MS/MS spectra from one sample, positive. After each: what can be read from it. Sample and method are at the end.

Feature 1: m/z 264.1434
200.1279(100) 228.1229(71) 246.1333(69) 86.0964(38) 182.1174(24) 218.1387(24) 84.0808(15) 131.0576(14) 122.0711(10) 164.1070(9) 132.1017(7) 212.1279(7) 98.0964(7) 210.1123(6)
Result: Fragments: 246.1333 C11H20NO5+, 228.1229 C11H18NO4+, 218.1387 C10H20NO4+, 200.1279 C10H18NO3+, 182.1174 C10H16NO2+, 86.0964 C5H12N+. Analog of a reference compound (CC(C)CC(NC(C=O)C(O)C(O)C(O)CO)C(=O)O); mass difference -30.0106, -CH2O. That gives C11H21NO6 ([M+H]+). The scaffold is a hypothesis. RT = 0.4 min

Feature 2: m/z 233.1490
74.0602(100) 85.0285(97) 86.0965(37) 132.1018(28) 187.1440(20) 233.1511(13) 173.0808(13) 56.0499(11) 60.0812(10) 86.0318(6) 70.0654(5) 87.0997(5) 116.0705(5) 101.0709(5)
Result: Likely formula C10H20N2O4 ([M+H]+, ion C10H21N2O4+). Likely class: Carboxylic acids and derivatives. (p = 0.99). RT = 0.6 min

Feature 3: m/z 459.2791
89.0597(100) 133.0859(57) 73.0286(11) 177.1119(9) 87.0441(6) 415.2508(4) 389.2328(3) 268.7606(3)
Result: [M+H]+ of C20H42O11: decaethylene glycol, OCCOCCOCCOCCOCCOCCOCCOCCOCCOCCO. Likely class: Organooxygen compounds. (p = 0.92). RT = 0.2 min.
Structure candidates for C20H42O11 [M+H]+, most likely first: 92% decaethylene glycol, OCCOCCOCCOCCOCCOCCOCCOCCOCCOCCO | 8% none of these

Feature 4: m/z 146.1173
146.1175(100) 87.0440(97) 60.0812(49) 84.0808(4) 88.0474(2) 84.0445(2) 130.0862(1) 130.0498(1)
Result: The ion is C7H16NO2+. (p = 1.00). RT = 0.3 min

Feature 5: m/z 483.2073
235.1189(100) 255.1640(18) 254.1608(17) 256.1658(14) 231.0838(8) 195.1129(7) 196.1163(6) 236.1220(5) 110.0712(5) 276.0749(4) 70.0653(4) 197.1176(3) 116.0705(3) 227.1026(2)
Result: Not annotated. RT = 0.5 min

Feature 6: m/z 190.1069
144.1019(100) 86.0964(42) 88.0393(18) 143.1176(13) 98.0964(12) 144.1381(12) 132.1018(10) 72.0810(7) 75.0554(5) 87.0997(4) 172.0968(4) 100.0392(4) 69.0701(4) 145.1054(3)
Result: The ion is C8H16NO4+. (p = 1.00). RT = 0.4 min

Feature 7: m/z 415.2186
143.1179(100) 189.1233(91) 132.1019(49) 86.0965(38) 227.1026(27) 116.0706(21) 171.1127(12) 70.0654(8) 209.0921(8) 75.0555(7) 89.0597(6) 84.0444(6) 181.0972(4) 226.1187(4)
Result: Likely formula C18H30N4O7 ([M+H]+, ion C18H31N4O7+). Likely class: Polypeptides. (p = 0.96). RT = 0.5 min

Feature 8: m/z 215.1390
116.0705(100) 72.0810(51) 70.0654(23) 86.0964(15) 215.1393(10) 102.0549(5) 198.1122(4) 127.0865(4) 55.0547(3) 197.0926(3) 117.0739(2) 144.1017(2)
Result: Level 2: Valylproline | C10H18N2O3 | [M+H]+ | CC(C)C(N)C(=O)N1CCCC1C(=O)O. Compound class: Carboxylic acids and derivatives. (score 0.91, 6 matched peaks). RT = 0.4 min

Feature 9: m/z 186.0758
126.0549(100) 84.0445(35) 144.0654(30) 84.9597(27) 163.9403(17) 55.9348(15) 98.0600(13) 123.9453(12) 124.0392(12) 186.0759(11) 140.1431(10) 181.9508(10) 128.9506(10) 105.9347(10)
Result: The ion is C8H12NO4+. (p = 1.00). RT = 0.1 min.
Structure candidates for C8H13NO5 [M+H-H2O]+, most likely first: 17% CC(=O)NC1C2OCC(O2)C(O)C1O | 83% none of these

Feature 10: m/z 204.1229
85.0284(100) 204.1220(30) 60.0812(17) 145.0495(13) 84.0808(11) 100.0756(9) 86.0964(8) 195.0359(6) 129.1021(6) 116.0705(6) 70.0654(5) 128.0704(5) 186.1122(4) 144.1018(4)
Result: The ion is C9H18NO4+. (p = 1.00). RT = 0.3 min.
Structure candidates for C9H18NO4 [M+H]+, most likely first: 30% Acetylcarnitine, CC(=O)OC(CC(=O)O)C[N+](C)(C)C | 70% none of these

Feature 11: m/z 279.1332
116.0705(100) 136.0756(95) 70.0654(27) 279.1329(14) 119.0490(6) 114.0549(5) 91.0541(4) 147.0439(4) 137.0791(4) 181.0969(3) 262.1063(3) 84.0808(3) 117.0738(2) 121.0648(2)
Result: Neutral formula C14H18N2O4 ([M+H]+); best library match tyrosyl-proline, SMILES NC(Cc1ccc(O)cc1)C(=O)N1CCCC1C(=O)O. Compound class: Organic acids and derivatives / Carboxylic acids and derivatives. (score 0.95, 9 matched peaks). RT = 0.6 min

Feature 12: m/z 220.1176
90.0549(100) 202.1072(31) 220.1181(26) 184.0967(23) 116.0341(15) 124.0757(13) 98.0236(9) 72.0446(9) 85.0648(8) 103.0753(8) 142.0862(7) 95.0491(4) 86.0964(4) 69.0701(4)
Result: [M+H]+, C9H17NO5, CC(C)(CO)C(O)C(=O)NCCC(=O)O, pantothenic acid [level 2]. Compound class: Organic oxygen compounds > Organooxygen compounds. RT = 0.4 min

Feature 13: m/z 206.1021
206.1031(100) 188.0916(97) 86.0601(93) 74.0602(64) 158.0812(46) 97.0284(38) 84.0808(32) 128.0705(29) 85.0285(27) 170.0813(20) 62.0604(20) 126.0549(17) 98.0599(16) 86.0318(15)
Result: The ion is C8H16NO5+. Likely class: Organooxygen compounds. (p = 0.99). RT = 0.3 min

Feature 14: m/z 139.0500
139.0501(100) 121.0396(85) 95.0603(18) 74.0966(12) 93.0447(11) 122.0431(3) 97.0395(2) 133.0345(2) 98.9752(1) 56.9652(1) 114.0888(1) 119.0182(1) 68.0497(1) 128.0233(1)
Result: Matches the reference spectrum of Urocanic acid. Formula C6H6N2O2, ion [M+H]+, structure O=C(O)C=Cc1c[nH]cn1. Class: Organoheterocyclic compounds / Azoles. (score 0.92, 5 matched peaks). RT = 0.3 min

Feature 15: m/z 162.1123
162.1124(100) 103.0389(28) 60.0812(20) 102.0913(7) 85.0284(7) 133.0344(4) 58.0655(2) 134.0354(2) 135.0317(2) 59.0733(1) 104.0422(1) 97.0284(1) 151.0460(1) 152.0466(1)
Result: Assigned ions: 103.0389 C4H7O3+, 102.0913 C5H12NO+, 85.0284 C4H5O2+, 60.0812 C3H10N+. The ion is C7H16NO3+. Likely class: Organonitrogen compounds. (p = 1.00). RT = 0.3 min

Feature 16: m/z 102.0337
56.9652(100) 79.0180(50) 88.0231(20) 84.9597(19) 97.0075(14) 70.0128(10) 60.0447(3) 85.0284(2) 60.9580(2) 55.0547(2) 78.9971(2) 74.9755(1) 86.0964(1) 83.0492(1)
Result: Not annotated. RT = 0.1 min

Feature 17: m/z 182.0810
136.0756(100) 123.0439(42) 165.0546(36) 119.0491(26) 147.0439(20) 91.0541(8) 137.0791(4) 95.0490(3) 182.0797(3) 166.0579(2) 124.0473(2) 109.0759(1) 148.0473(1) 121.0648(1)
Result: Level 2: Tyrosine | C9H11NO3 | [M+H]+ | NC(Cc1ccc(O)cc1)C(=O)O. Compound class: Carboxylic acids and derivatives. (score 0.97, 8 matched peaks). RT = 0.3 min

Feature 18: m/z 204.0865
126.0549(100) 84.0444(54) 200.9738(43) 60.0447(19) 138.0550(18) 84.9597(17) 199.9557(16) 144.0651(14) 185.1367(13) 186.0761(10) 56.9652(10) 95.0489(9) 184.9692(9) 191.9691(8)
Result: The ion is C8H14NO5+. (p = 1.00). RT = 0.2 min

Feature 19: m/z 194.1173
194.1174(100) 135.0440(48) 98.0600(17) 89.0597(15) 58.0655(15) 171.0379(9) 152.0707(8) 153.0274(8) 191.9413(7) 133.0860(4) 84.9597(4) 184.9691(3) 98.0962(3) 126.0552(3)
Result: Fragment formulas: 152.0707 C8H10NO2+, 135.0440 C8H7O2+, 126.0552 C6H8NO2+, 98.0962 C6H12N+, 98.0600 C5H8NO+, 58.0655 C3H8N+. The ion is C11H16NO2+. (p = 0.99). RT = 0.1 min.
Structure candidates for C11H16NO2 [M]+, most likely first: 6% C[N+](C)(C)CC(=O)c1ccc(O)cc1 (in silico) | 4% (4-carboxyphenyl)methyl-trimethylazanium, C[N+](C)(C)Cc1ccc(C(=O)O)cc1 | 90% none of these

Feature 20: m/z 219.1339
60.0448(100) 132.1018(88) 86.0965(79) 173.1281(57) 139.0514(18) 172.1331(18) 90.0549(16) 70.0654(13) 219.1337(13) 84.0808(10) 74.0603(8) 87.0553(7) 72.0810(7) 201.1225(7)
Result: [M+H]+ of C9H18N2O4. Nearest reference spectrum Serylleucine, CC(C)CC(NC(=O)C(N)CO)C(=O)O; the fit is partial, so an isomer is as likely. The isomer Ser-Ile (CCC(C)C(NC(=O)C(N)CO)C(=O)O) fits about as well. (Organic acids and derivatives / Carboxylic acids and derivatives). RT = 0.6 min

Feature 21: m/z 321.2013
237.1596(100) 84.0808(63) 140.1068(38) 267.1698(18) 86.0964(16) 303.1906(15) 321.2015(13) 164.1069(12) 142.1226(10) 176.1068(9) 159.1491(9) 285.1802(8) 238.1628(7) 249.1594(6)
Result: Likely formula C14H28N2O6 ([M+H]+, ion C14H29N2O6+). (p = 0.97). RT = 0.4 min.
Structure candidates for C14H28N2O6 [M+H]+, most likely first: 20% CCC(=O)NCCCCCNCC(=O)C(O)C(O)C(O)CO (in silico) | 80% none of these

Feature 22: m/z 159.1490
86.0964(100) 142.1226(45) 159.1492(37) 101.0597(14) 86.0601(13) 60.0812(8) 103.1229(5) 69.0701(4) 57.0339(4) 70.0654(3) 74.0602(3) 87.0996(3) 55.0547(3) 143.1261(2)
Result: The precursor loses H3N (ammonia) to 142.1226. Level 2: C3:0 Cadaverine | C8H18N2O | [M+H]+ | C(CCN)CCNC(=O)CC. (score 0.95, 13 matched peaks). RT = 0.3 min

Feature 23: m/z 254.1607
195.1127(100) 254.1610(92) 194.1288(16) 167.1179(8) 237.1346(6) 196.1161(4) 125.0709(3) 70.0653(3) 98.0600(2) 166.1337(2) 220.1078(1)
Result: Fragment formulas: 237.1346 C11H17N4O2+, 195.1127 C10H15N2O2+, 194.1288 C10H16N3O+, 167.1179 C9H15N2O+. The ion is C11H20N5O2+. Likely class: Carboxylic acids and derivatives. (p = 1.00). RT = 0.3 min

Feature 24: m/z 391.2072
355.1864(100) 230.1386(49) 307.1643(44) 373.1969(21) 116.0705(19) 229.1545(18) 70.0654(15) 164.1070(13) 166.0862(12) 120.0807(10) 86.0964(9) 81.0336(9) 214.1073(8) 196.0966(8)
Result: Likely formula C17H30N2O8 ([M+H]+, ion C17H31N2O8+). Likely class: Carboxylic acids and derivatives. (p = 0.96). RT = 0.6 min.
Structure candidates for C17H30N2O8 [M+H]+, most likely first: 15% CC(C)CC(NCC(=O)C(O)C(O)C(O)CO)C(=O)N1CCCC1C(=O)O (in silico) | 85% none of these

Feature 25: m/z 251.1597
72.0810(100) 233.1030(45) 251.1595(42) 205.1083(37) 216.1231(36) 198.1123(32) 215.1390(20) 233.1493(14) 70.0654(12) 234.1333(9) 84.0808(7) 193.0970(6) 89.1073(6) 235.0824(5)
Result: Main product ions: 216.1231 C10H18NO4+, 215.1390 C10H19N2O3+, 198.1123 C10H16NO3+, 72.0810 C4H10N+. Likely formula C10H22N2O5 ([M+H]+, ion C10H23N2O5+). Likely class: Organooxygen compounds. (p = 0.94). RT = 0.3 min.
Structure candidates for C10H22N2O5 [M+H]+, most likely first: 5% NCCCCNCC(=O)C(O)C(O)C(O)CO (in silico) | 4% NCCCCNC1C(O)OC(CO)C(O)C1O (in silico) | 4% NCCCCNCC1(O)OC(CO)C(O)C1O (in silico) | 3% NCCCCNC(C=O)C(O)C(O)C(O)CO (in silico) | 84% none of these

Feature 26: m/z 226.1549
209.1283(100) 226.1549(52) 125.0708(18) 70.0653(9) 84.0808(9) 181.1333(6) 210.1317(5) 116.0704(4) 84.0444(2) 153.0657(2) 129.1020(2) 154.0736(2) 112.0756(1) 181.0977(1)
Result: Likely formula C11H19N3O2 ([M+H]+, ion C11H20N3O2+). Likely class: Carboxylic acids and derivatives. (p = 0.81). RT = 0.3 min.
Structure candidates for C11H19N3O2 [M+H]+, most likely first: 30% NCCCCC1NC(=O)C2CCCN2C1=O | 70% none of these

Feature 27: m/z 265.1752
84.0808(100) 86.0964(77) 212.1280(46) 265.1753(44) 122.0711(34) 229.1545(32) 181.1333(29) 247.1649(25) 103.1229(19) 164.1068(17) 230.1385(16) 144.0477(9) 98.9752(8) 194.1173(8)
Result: Likely formula C11H24N2O5 ([M+H]+, ion C11H25N2O5+). Likely class: Organooxygen compounds. (p = 0.98). RT = 0.3 min.
Structure candidates for C11H24N2O5 [M+H]+, most likely first: 13% NCCCCCNCC(=O)C(O)C(O)C(O)CO (in silico) | 3% NCCCCCNC(C=O)C(O)C(O)C(O)CO (in silico) | 84% none of these

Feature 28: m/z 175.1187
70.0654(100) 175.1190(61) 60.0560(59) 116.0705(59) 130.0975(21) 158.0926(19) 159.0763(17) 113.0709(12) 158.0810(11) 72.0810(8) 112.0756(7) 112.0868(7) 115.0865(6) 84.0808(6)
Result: Assigned ions: 116.0705 C5H10NO2+, 70.0654 C4H8N+. Putatively Arginine (C6H14N4O2, [M+H]+): N=C(N)NCCCC(N)C(=O)O. (Organic acids and derivatives > Carboxylic acids and derivatives). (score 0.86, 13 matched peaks). RT = 0.3 min

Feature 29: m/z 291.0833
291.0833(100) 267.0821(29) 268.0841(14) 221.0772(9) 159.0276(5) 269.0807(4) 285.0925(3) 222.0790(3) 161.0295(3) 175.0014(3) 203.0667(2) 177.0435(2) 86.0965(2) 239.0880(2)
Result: Unknown. RT = 0.3 min

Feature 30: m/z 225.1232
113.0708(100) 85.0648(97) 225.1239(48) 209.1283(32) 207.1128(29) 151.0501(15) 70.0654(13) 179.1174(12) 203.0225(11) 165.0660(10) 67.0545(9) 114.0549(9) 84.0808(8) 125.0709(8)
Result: The ion is C11H17N2O3+. (p = 0.98). RT = 0.6 min

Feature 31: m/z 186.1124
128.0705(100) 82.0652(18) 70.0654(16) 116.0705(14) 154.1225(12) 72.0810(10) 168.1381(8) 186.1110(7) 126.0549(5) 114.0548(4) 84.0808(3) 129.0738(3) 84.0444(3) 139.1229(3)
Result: Likely formula C9H15NO3 ([M+H]+, ion C9H16NO3+). Likely class: Carboxylic acids and derivatives. (p = 0.90). RT = 0.4 min

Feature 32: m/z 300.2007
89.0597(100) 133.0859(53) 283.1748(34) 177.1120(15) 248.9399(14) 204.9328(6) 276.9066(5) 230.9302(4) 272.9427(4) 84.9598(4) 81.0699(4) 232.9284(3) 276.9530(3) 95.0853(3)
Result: Fragments: 283.1748 C12H27O7+, 89.0597 C4H9O2+, 81.0699 C6H9+. [M+NH4]+ of C12H26O7: Hexaethylene glycol, OCCOCCOCCOCCOCCOCCO. Likely class: Organooxygen compounds. (p = 0.91). RT = 0.1 min.
Structure candidates for C12H26O7 [M+NH4]+, most likely first: 91% Hexaethylene glycol, OCCOCCOCCOCCOCCOCCO | 9% none of these

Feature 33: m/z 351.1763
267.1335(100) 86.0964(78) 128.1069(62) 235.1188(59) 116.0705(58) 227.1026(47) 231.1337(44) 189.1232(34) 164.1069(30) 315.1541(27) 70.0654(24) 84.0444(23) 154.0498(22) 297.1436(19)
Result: Peaks explained: 267.1335 C13H19N2O4+, 231.1337 C10H19N2O4+, 189.1232 C8H17N2O3+, 128.1069 C7H14NO+, 116.0705 C5H10NO2+, 86.0964 C5H12N+. Likely formula C14H26N2O8 ([M+H]+, ion C14H27N2O8+). (p = 0.90). RT = 0.5 min

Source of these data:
Source: Homo sapiens
Acquired on: Q Exactive
Study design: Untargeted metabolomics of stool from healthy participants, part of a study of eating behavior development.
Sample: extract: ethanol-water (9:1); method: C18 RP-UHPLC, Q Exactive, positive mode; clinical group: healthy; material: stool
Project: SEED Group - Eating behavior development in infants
Keywords: Metabolomics
